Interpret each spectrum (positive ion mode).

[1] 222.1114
(58.065; 29) "C3H8N+"
(59.073; 3)
(60.081; 3) "C3H10N+"
(73.022; 2)
(91.054; 7) "C7H7+"
(119.048; 33) "C8H7O+"
(135.043; 9) "C8H7O2+ loss of C4H9NO"
(163.038; 21) "C9H7O3+ loss of C3H9N"
(163.074; 2) "C10H11O2+ loss of C2H5NO"
(178.122; 35) "C11H16NO+ loss of CO2"
(198.926; 2)
(199.996; 2)
(204.101; 2) "C12H14NO2+ loss of H2O"
(222.111; 100) "precursor"
ID: The ion is C12H16NO3+. Eluted at 17 s.
Possible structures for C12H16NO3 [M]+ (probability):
- 9% C[N+](C)(C)CC(=O)c1ccc(C(=O)O)cc1 (in silico)
- 7% C[N+](C)(C)C(C(=O)O)C(=O)c1ccccc1 (in silico)
- 84% none of these

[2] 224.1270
(58.065; 9) "C3H8N+"
(60.081; 6) "C3H10N+"
(79.054; 7) "C6H7+"
(91.054; 2) "C7H7+"
(93.069; 23) "C7H9+"
(119.049; 2) "C8H7O+"
(121.064; 20) "C8H9O+"
(155.974; 2)
(165.054; 43) "C9H9O3+ loss of C3H9N"
(177.955; 1)
(182.901; 1)
(200.971; 3)
(224.127; 100) "precursor"
ID: The ion is C12H18NO3+. Eluted at 20 s.
Possible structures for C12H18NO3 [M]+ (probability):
- 10% tyrosine betaine, C[N+](C)(C)C(Cc1ccc(O)cc1)C(=O)O
- 5% C[N+](C)(C)CC(OC(=O)O)c1ccccc1 (in silico)
- 85% none of these

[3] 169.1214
(67.054; 43) "C5H7+"
(69.070; 13) "C5H9+"
(81.069; 100) "C6H9+ loss of C4H8O2"
(86.955; 15)
(95.049; 17) "C6H7O+ loss of C4H10O"
(95.085; 10) "C7H11+ loss of C3H6O2"
(109.064; 18) "C7H9O+ loss of C3H8O"
(109.101; 32) "C8H13+ loss of C2H4O2"
(123.080; 10) "C8H11O+ loss of C2H6O"
(123.116; 73) "C9H15+ loss of CH2O2"
(128.019; 45)
(133.101; 13) "C10H13+ loss of 2 H2O"
(146.029; 31)
(151.111; 17) "C10H15O+ loss of H2O"
ID: The ion is C10H17O2+. Eluted at 32 s.

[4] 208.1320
(58.065; 6) "C3H8N+"
(60.081; 4) "C3H10N+"
(87.044; 6) "C4H7O2+"
(89.059; 3)
(103.038; 7)
(120.101; 3) "C5H14NO2+ loss of C7H4"
(128.087; 4)
(149.059; 46) "C9H9O2+ loss of C3H9N"
(162.127; 3) "C11H16N+ loss of CH2O2"
(163.096; 3)
(184.968; 3)
(190.086; 3)
(190.122; 23) "C12H16NO+ loss of H2O"
(208.133; 100) "precursor"
ID: The ion is C12H18NO2+. Eluted at 41 s.

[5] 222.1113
(58.065; 22) "C3H8N+"
(60.081; 8) "C3H10N+"
(119.049; 11) "C8H7O+"
(119.085; 6) "C9H11+"
(122.054; 11)
(133.064; 6) "C9H9O+ loss of C3H7NO2"
(145.064; 17) "C10H9O+ loss of C2H7NO2"
(163.038; 29) "C9H7O3+ loss of C3H9N"
(163.074; 100) "C10H11O2+ loss of C2H5NO"
(164.920; 5)
(178.121; 10) "C11H16NO+ loss of CO2"
(204.101; 10) "C12H14NO2+ loss of H2O"
(204.137; 19)
(222.112; 88) "precursor"
ID: The ion is C12H16NO3+. Eluted at 41 s.

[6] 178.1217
(56.965; 3)
(58.065; 17) "C3H8N+"
(59.049; 5) "C3H7O+"
(88.021; 9)
(88.075; 3) "C4H10NO+ loss of C7H6"
(91.054; 7) "C7H7+ loss of C4H9NO"
(102.091; 7) "C5H12NO+ loss of C6H4"
(118.880; 5)
(119.049; 37) "C8H7O+ loss of C3H9N"
(120.101; 3)
(134.117; 3)
(150.015; 4)
(172.941; 5)
(178.122; 100) "precursor"
ID: Ion C11H16NO+, likely [M+H]+ of C11H15NO; structure open. Eluted at 44 s.

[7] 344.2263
(80.947; 9)
(82.944; 4)
(87.044; 4)
(89.059; 100) "C4H9O2+ (piece *CCOCCO)"
(133.085; 62) "C6H13O3+ (piece *CCOCCOCCO)"
(164.920; 3)
(177.111; 20) "C8H17O4+ (piece *CCOCCOCCOCCO)"
(232.926; 6)
(239.148; 4)
(250.937; 4)
(327.145; 6)
(327.200; 39) "C14H31O8+ loss of NH3"
ID: C14H30O8, seen as [M+NH4]+; assigned to heptaethylene glycol, OCCOCCOCCOCCOCCOCCOCCO. Likely class: Organooxygen compounds. Eluted at 45 s.
Possible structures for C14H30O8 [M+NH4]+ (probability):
- 94% heptaethylene glycol, OCCOCCOCCOCCOCCOCCOCCO
- 6% none of these

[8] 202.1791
(62.060; 13) "C2H8NO+"
(85.064; 2) "C5H9O+"
(100.024; 2)
(101.949; 1)
(102.091; 36) "C5H12NO+"
(123.116; 2) "C9H15+ loss of C2H9NO2"
(125.095; 2)
(146.117; 2) "C7H16NO2+ loss of C4H8"
(167.105; 1)
(170.116; 2)
(179.980; 2)
(189.000; 1)
(197.991; 3)
(202.179; 100) "precursor"
ID: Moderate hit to 4-Hydroxy-1-(2-hydroxyethyl)-2,2,6,6-tetramethylpiperidine, CC1(C)CC(O)CC(C)(C)N1CCO; C11H23NO2 as [M+H]+. The formula is firmer than the structure. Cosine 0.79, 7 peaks. Eluted at 48 s.

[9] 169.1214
(67.054; 43) "C5H7+"
(69.070; 13) "C5H9+"
(81.069; 100) "C6H9+ loss of C4H8O2"
(95.049; 15) "C6H7O+ loss of C4H10O"
(109.064; 15) "C7H9O+ loss of C3H8O"
(109.101; 29) "C8H13+ loss of C2H4O2"
(123.116; 71) "C9H15+ loss of CH2O2"
(128.018; 17)
(133.100; 11) "C10H13+ loss of 2 H2O"
(144.997; 9)
(145.997; 23)
(146.029; 10)
(146.993; 13)
(151.111; 16) "C10H15O+ loss of H2O"
ID: The ion is C10H17O2+. Eluted at 54 s.

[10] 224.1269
(58.065; 10) "C3H8N+"
(60.081; 7) "C3H10N+"
(79.054; 7) "C6H7+"
(91.054; 2)
(93.069; 24) "C7H9+"
(119.049; 2) "C8H7O+"
(121.064; 19) "C8H9O+"
(155.974; 2)
(165.054; 43) "C9H9O3+ loss of C3H9N"
(177.956; 2)
(182.902; 1)
(200.971; 2)
(224.127; 100) "precursor"
ID: The ion is C12H18NO3+. Eluted at 66 s.

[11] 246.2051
(62.060; 9) "C2H8NO+"
(73.028; 12) "C3H5O2+"
(84.959; 5)
(102.091; 46) "C5H12NO+"
(106.086; 3) "C4H12NO2+"
(123.116; 4) "C9H15+"
(129.090; 3) "C7H13O2+"
(146.116; 3) "C7H16NO2+"
(212.914; 3)
(222.898; 5)
(222.931; 9)
(223.928; 2)
(240.908; 9)
(246.205; 100) "precursor"
ID: The ion is C13H28NO3+. Eluted at 70 s.

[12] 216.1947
(76.075; 24) "C3H10NO+"
(80.948; 6)
(84.959; 10)
(85.064; 4) "C5H9O+"
(116.106; 45) "C6H14NO+"
(123.116; 2) "C9H15+ loss of C3H11NO2"
(157.025; 3)
(181.084; 2)
(192.947; 2)
(192.976; 29)
(193.978; 2)
(199.095; 3)
(210.987; 8)
(216.195; 100) "precursor"
ID: Ion C12H26NO2+, likely [M+H]+ of C12H25NO2; structure open. Eluted at 89 s.
Possible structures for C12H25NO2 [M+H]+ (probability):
- 8% 1-(3-hydroxypropyl)-2,2,6,6-tetramethylpiperidin-4-ol, CC1(C)CC(O)CC(C)(C)N1CCCO (in silico)
- 4% 1-(2-hydroxypropyl)-2,2,6,6-tetramethylpiperidin-4-ol, CC(O)CN1C(C)(C)CC(O)CC1(C)C
- 88% none of these

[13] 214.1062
(74.023; 15) "C2H4NO2+"
(80.049; 15) "C5H6N+"
(84.959; 21)
(95.085; 13) "C7H11+"
(122.096; 46) "C8H12N+ loss of C2H4O4"
(126.054; 15) "C6H8NO2+ loss of C4H8O2"
(150.090; 18) "C9H12NO+ loss of CH2O2 + H2O"
(154.085; 13) "C8H12NO2+ (piece *C1C(C(=C)C)CNC1C(=O)O)"
(158.927; 9)
(168.101; 90) "C9H14NO2+ loss of CH2O2"
(176.937; 14)
(196.096; 12) "C10H14NO3+ loss of H2O"
(204.932; 12)
(214.106; 100) "precursor"
ID: C10H15NO4, seen as [M+H]+. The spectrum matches kainic acid, C=C(C)C1CNC(C(=O)O)C1CC(=O)O (MSI level 2). Compound class: Organic acids and derivatives > Carboxylic acids and derivatives. Eluted at 96 s.

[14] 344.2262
(80.947; 5)
(87.044; 4) "C4H7O2+"
(89.059; 100) "C4H9O2+ (piece *CCOCCO)"
(107.070; 2)
(133.085; 71) "C6H13O3+ (piece *CCOCCOCCO)"
(177.111; 18) "C8H17O4+ (piece *CCOCCOCCOCCO)"
(221.138; 3)
(232.927; 5)
(239.148; 3)
(250.937; 3)
(283.172; 4)
(327.200; 35) "C14H31O8+ loss of NH3"
ID: C14H30O8, seen as [M+NH4]+; assigned to heptaethylene glycol, OCCOCCOCCOCCOCCOCCOCCO. Likely class: Organooxygen compounds. Eluted at 150 s.
Possible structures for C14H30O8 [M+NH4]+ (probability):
- 96% heptaethylene glycol, OCCOCCOCCOCCOCCOCCOCCO
- 4% none of these

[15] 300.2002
(73.021; 5)
(84.959; 3)
(87.044; 3)
(89.059; 100) "C4H9O2+ (piece *CCOCCO)"
(102.091; 4)
(133.085; 57) "C6H13O3+ (piece *CCOCCOCCO)"
(177.111; 19)
(193.138; 3)
(195.122; 4)
(215.901; 4)
(239.147; 4)
(253.879; 10)
(276.900; 5)
(283.174; 49) "C12H27O7+ loss of NH3"
ID: C12H26O7, seen as [M+NH4]+; assigned to Hexaethylene glycol, OCCOCCOCCOCCOCCOCCO. Likely class: Organooxygen compounds. Eluted at 151 s.
Possible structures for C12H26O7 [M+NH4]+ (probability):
- 93% Hexaethylene glycol, OCCOCCOCCOCCOCCOCCO
- 7% none of these

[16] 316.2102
(62.060; 5) "C2H8NO+"
(80.947; 4)
(81.069; 6) "C6H9+"
(84.080; 5) "C5H10N+"
(87.044; 43) "C4H7O2+"
(102.091; 100) "C5H12NO+"
(115.038; 5) "C5H7O3+"
(123.116; 25) "C9H15+"
(128.107; 4)
(159.064; 7) "C7H11O4+"
(175.096; 11) "C8H15O4+"
(176.091; 6) "C7H14NO4+"
(216.122; 31) "C10H18NO4+"
(316.210; 96) "precursor"
ID: Ion C16H30NO5+, likely [M+H]+ of C16H29NO5; structure open. Eluted at 154 s.
Possible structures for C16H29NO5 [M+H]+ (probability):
- 49% COC(=O)CCC(=O)OCCN1C(C)(C)CC(O)CC1(C)C
- 6% C=C(CC(=O)OC)OOCCN1C(C)(C)CC(O)CC1(C)C
- 3% COC(=O)CCC(=O)OCCN1C(C)(C)CCC(O)C1(C)C
- 42% none of these

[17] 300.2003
(87.044; 3)
(89.059; 100) "C4H9O2+ (piece *CCOCCO)"
(107.070; 2)
(133.085; 60) "C6H13O3+ (piece *CCOCCOCCO)"
(177.111; 19)
(195.122; 3)
(215.900; 2)
(239.148; 3)
(253.879; 4)
(276.900; 3)
(283.174; 50) "C12H27O7+ loss of NH3"
ID: C12H26O7, seen as [M+NH4]+; assigned to Hexaethylene glycol, OCCOCCOCCOCCOCCOCCO. Likely class: Organooxygen compounds. Eluted at 176 s.
Possible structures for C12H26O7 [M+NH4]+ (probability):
- 95% Hexaethylene glycol, OCCOCCOCCOCCOCCOCCO
- 5% none of these

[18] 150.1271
(68.982; 3)
(82.013; 5)
(86.992; 5)
(91.054; 100) "C7H7+ loss of C3H9N"
(99.003; 3)
(100.024; 20)
(105.003; 10)
(110.008; 7)
(118.034; 10)
(119.085; 52) "C9H11+ loss of CH5N"
(122.019; 9)
(128.019; 54)
(146.029; 15)
(150.127; 29) "precursor"
ID: The ion is C10H16N+. Likely class: Benzene and substituted derivatives. Eluted at 178 s.

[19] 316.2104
(62.060; 6) "C2H8NO+"
(73.886; 3)
(80.947; 3)
(81.070; 6) "C6H9+"
(84.080; 3)
(87.044; 5) "C4H7O2+"
(102.091; 100) "C5H12NO+"
(115.038; 4)
(123.116; 27) "C9H15+"
(128.106; 4) "C7H14NO+"
(216.122; 7) "C10H18NO4+"
(287.885; 3)
(316.210; 66) "precursor"
ID: Ion C16H30NO5+, likely [M+H]+ of C16H29NO5; structure open. Likely class: Fatty Acyls. Eluted at 179 s.
Possible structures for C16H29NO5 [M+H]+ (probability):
- 10% COC(=O)CCC(=O)OCCN1C(C)(C)CC(O)CC1(C)C
- 3% CC1(C)CC(OC(=O)CCCC(=O)O)CC(C)(C)N1CCO (in silico)
- 3% COC(=O)CCC(=O)OC1CC(C)(C)N(CCO)C(C)(C)C1 (in silico)
- 84% none of these

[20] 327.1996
(87.044; 3)
(89.059; 100) "C4H9O2+ (piece *CCOCCO)"
(107.070; 3)
(133.085; 50) "C6H13O3+ (piece *CCOCCOCCO)"
(177.111; 11) "C8H17O4+ (piece *CCOCCOCCOCCO)"
(327.200; 6) "precursor"
ID: C14H30O8, seen as [M+H]+; assigned to heptaethylene glycol, OCCOCCOCCOCCOCCOCCOCCO. Likely class: Organooxygen compounds. Eluted at 182 s.
Possible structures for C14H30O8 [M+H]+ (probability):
- 98% heptaethylene glycol, OCCOCCOCCOCCOCCOCCOCCO
- 2% none of these

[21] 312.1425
(74.023; 16) "C2H4NO2+"
(80.049; 8) "C5H6N+"
(88.039; 10) "C3H6NO2+"
(95.085; 13) "C7H11+"
(126.054; 9) "C6H8NO2+"
(161.095; 18) "C11H13O+"
(193.121; 16) "C12H17O2+"
(202.122; 9) "C13H16NO+"
(203.106; 8) "C13H15O2+"
(220.132; 16) "C13H18NO2+ loss of C2H4O4"
(248.127; 21) "C14H18NO3+ loss of CH2O2 + H2O"
(266.137; 81) "C14H20NO4+ loss of CH2O2"
(294.132; 8) "C15H20NO5+ loss of H2O"
(312.142; 100) "precursor"
ID: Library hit: 3-Pyrrolidineacetic acid, 2-carboxy-4-[(1Z,3E,5R)-5-carboxy-1-methyl-1,3-hexadien-1-yl]-, (2S,3S,4S)-; C15H21NO6; [M+H]+; CC(=CC=CC(C)C(=O)O)C1CNC(C(=O)O)C1CC(=O)O. Belongs to Organic acids and derivatives > Carboxylic acids and derivatives. Eluted at 190 s.

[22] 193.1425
(57.034; 4) "C3H5O+"
(58.065; 7)
(59.049; 100) "C3H7O+"
(107.959; 6)
(117.090; 4)
(135.043; 22)
(141.970; 3)
(169.973; 3)
(170.972; 5)
(176.106; 3)
ID: Ion C9H21O4+, likely [M+H]+ of C9H20O4; structure open. Likely class: Organooxygen compounds. Eluted at 201 s.
Possible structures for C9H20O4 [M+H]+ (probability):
- 34% 2-[2-(2-hydroxypropoxy)propoxy]propan-1-ol, CC(O)COC(C)COC(C)CO
- 28% 3-[3-(3-hydroxypropoxy)propoxy]propan-1-ol, OCCCOCCCOCCCO
- 5% 1-[2-(2-hydroxypropoxy)propoxy]propan-2-ol, CC(O)COCC(C)OCC(C)O
- 33% none of these

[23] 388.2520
(87.044; 4)
(89.059; 100) "C4H9O2+ (piece *CCOCCO)"
(133.085; 63) "C6H13O3+ (piece *CCOCCOCCO)"
(177.111; 22) "C8H17O4+ (piece *CCOCCOCCOCCO)"
(221.137; 4)
(283.174; 3)
(327.199; 3)
(371.225; 27) "C16H35O9+ loss of NH3"
ID: C16H34O9, seen as [M+NH4]+; assigned to Octaethylene glycol, OCCOCCOCCOCCOCCOCCOCCOCCO. Likely class: Organooxygen compounds. Eluted at 203 s.
Possible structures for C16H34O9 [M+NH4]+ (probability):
- 91% Octaethylene glycol, OCCOCCOCCOCCOCCOCCOCCOCCO
- 9% none of these

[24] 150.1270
(68.982; 3)
(82.013; 6)
(86.992; 6)
(91.054; 100) "C7H7+ loss of C3H9N"
(100.024; 25)
(105.003; 12)
(110.008; 8)
(118.034; 13)
(119.085; 51) "C9H11+ loss of CH5N"
(122.019; 8)
(123.013; 4)
(128.018; 69)
(146.029; 19)
(150.127; 38) "precursor"
ID: The ion is C10H16N+. Likely class: Benzene and substituted derivatives. Eluted at 203 s.

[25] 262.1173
(69.070; 5) "C5H9+"
(84.959; 4)
(86.096; 6) "C5H12N+"
(149.034; 5) "C7H5N2O2+"
(173.107; 3) "C11H13N2+ loss of C2H3NO3"
(199.085; 2) "C12H11N2O+ loss of CH5NO2"
(202.060; 9) "C10H8N3O2+ loss of C3H8O"
(216.112; 3) "C12H14N3O+ loss of CH2O2"
(217.096; 30) "C12H13N2O2+ loss of CH3NO"
(220.070; 19) "C10H10N3O3+ loss of C3H6"
(234.122; 14) "C12H16N3O2+ loss of CO"
(238.944; 2)
(256.881; 2)
(262.117; 100) "precursor"
ID: Putatively Imazapyr (C13H15N3O3, [M+H]+): C1(=O)NC(c2ncccc2C(=O)O)=NC1(C)C(C)C. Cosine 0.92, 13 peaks. Eluted at 212 s.

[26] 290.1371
(72.021; 2)
(82.065; 6) "C5H8N+"
(105.033; 15) "C7H5O+ benzoyl"
(124.111; 2) "C8H14N+"
(150.091; 5) "C9H12NO+"
(168.101; 100) "C9H14NO2+ (piece *C1CC2CCC(C1C(=O)O)N2C)"
(272.126; 5) "C16H18NO3+ loss of H2O"
(290.137; 90) "precursor"
ID: Level 2: Benzoylecgonine | C16H19NO4 | [M+H]+ | CN1C2CCC1C(C(=O)O)C(OC(=O)c1ccccc1)C2. Belongs to Benzenoids / Benzene and substituted derivatives. Eluted at 222 s.

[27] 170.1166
(55.054; 27) "C4H7+"
(67.054; 26) "C5H7+"
(79.054; 31) "C6H7+ loss of C3H9NO2"
(83.085; 72) "C6H11+ loss of C3H5NO2"
(88.952; 66)
(97.101; 100) "C7H13+ loss of C2H3NO2"
(107.085; 91) "C8H11+ loss of CH5NO2"
(124.111; 47) "C8H14N+ loss of CH2O2"
(125.095; 93) "C8H13O+ loss of CH3NO"
(135.080; 42) "C9H11O+ loss of H2O + NH3"
(142.122; 38) "C8H16NO+ loss of CO"
(148.017; 22)
(153.090; 24) "C9H13O2+ loss of NH3"
(170.117; 69) "precursor"
ID: The ion is C9H16NO2+. Eluted at 225 s.

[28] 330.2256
(76.075; 9) "C3H10NO+"
(80.947; 2)
(81.069; 7) "C6H9+"
(84.080; 5) "C5H10N+"
(115.038; 5) "C5H7O3+"
(116.106; 100) "C6H14NO+"
(123.116; 28) "C9H15+"
(142.122; 4) "C8H16NO+"
(198.184; 2)
(237.907; 4)
(330.226; 53) "precursor"
ID: Ion C17H32NO5+, likely [M+H]+ of C17H31NO5; structure open. Likely class: Fatty Acyls. Eluted at 231 s.
Possible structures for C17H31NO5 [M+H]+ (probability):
- 9% COCCN1C(C)(C)CC(OC(=O)CCCC(=O)O)CC1(C)C (in silico)
- 6% COCCN1C(C)(C)CC(OC(=O)CCC(=O)OC)CC1(C)C (in silico)
- 85% none of these

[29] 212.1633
(67.054; 12) "C5H7+"
(71.049; 19) "C4H7O+"
(81.070; 11) "C6H9+"
(87.044; 11) "C4H7O2+"
(93.069; 11) "C7H9+"
(97.064; 100) "C6H9O+"
(107.085; 10) "C8H11+"
(109.101; 16) "C8H13+"
(149.132; 13) "C11H17+ loss of CH5NO2"
(159.116; 8) "C12H15+ loss of 2 H2O + NH3"
(177.126; 12) "C12H17O+ loss of H2O + NH3"
(194.114; 13)
(195.137; 67) "C12H19O2+ loss of NH3"
(212.163; 67) "precursor"
ID: The ion is C12H22NO2+. Eluted at 243 s.

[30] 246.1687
(67.054; 18) "C5H7+"
(84.959; 11)
(109.101; 66) "C8H13+"
(119.085; 8) "C9H11+"
(139.111; 19) "C9H15O+"
(154.122; 15) "C9H16NO+ loss of C3H8O3"
(155.106; 29) "C9H15O2+ loss of C3H9NO2"
(156.137; 15) "C9H18NO+ loss of C3H6O3"
(172.132; 59) "C9H18NO2+ loss of C3H6O2"
(173.116; 100) "C9H17O3+ loss of C3H7NO"
(211.132; 10) "C12H19O3+ loss of H2O + NH3"
(222.930; 20)
(229.142; 45) "C12H21O4+ loss of NH3"
(240.908; 22)
ID: The ion is C12H24NO4+. Eluted at 244 s.

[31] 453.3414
(83.085; 2) "C6H11+"
(100.112; 21) "C6H14N+"
(128.070; 2) "C6H10NO2+"
(139.086; 2) "C7H11N2O+"
(182.153; 4) "C11H20NO+"
(209.164; 22) "C12H21N2O+"
(210.148; 20) "C12H20NO2+"
(226.190; 8) "C12H24N3O+"
(228.158; 2) "C12H22NO3+"
(322.247; 2) "C18H32N3O2+"
(326.278; 5) "C18H36N3O2+"
(336.226; 7) "C18H30N3O3+"
(435.331; 30) "C24H43N4O3+ loss of H2O"
(453.341; 100) "precursor"
ID: The ion is C24H45N4O4+. Likely class: Lactams. Eluted at 255 s.

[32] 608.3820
(73.064; 2) "C4H9O+"
(87.044; 13) "C4H7O2+"
(89.059; 100) "C4H9O2+"
(131.069; 4)
(133.085; 64) "C6H13O3+"
(175.096; 2)
(177.111; 21) "C8H17O4+"
(221.137; 4) "C10H21O5+"
(591.356; 7) "C26H55O14+ loss of NH3"
(608.384; 2) "precursor"
ID: Tentative: HO-PEG13-OH (C26H54O14, [M+NH4]+), OCCOCCOCCOCCOCCOCCOCCOCCOCCOCCOCCOCCOCCO, or a close isomer. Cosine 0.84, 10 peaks. Eluted at 258 s.

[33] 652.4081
(87.044; 14) "C4H7O2+"
(89.059; 100) "C4H9O2+"
(131.070; 4) "C6H11O3+"
(133.085; 62) "C6H13O3+"
(175.096; 3) "C8H15O4+"
(177.111; 19) "C8H17O4+"
(221.137; 4) "C10H21O5+"
(635.381; 7)
(652.407; 2) "precursor"
ID: Level 3: C28H58O15 | [M+NH4]+ | HO-PEG14-OH or isomer | OCCOCCOCCOCCOCCOCCOCCOCCOCCOCCOCCOCCOCCOCCO. Eluted at 265 s.

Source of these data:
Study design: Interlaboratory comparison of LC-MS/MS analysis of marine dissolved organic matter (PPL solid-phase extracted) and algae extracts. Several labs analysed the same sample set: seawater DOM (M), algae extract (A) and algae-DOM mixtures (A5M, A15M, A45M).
Run type: blank
Method: laboratory 30
Project: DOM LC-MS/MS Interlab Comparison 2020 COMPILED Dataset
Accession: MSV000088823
